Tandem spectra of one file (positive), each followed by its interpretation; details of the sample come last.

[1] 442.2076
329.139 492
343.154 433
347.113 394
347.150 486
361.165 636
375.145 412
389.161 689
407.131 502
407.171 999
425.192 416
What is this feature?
Fragment formulas: 407.171 C21H27O8+, 389.161 C21H25O7+, 361.165 C20H25O6+, 347.150 C19H23O6+, 343.154 C20H23O5+, 329.139 C19H21O5+. Likely formula C21H28O9 ([M+NH4]+, ion C21H32NO9+). (p = 0.98). Retention time: 5.5 min.

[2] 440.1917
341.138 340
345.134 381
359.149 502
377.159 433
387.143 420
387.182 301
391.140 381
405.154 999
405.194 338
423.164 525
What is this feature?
Main product ions: 423.164 C21H27O9+, 405.154 C21H25O8+. Likely formula C21H26O9 ([M+NH4]+, ion C21H30NO9+). (p = 0.96). Retention time: 5.5 min.

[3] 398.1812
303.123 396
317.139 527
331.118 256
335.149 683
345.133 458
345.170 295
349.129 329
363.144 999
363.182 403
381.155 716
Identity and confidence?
Main product ions: 381.155 C19H25O8+, 363.144 C19H23O7+, 335.149 C18H23O6+, 317.139 C18H21O5+. Likely formula C19H24O8 ([M+NH4]+, ion C19H28NO8+). (p = 0.99). Retention time: 5.5 min.

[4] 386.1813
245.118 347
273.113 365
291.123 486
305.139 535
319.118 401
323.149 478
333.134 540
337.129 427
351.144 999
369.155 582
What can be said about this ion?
Fragments: 369.155 C18H25O8+, 351.144 C18H23O7+. Likely formula C18H24O8 ([M+NH4]+, ion C18H28NO8+). (p = 0.99). Retention time: 5.5 min.

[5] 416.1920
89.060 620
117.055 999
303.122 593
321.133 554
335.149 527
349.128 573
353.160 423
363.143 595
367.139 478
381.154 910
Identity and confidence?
Peaks explained: 381.154 C19H25O8+, 363.143 C19H23O7+, 117.055 C5H9O3+, 89.060 C4H9O2+. Likely formula C19H26O9 ([M+NH4]+, ion C19H30NO9+). (p = 0.98). Retention time: 5.5 min.

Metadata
Source given for the study: Ocean Environmental Samples
Mass spectrometer: Q Exactive
Method: Q Exactive
Dataset: 220420 EcoHABMBARI0421 EnvMetabOrbi
MassIVE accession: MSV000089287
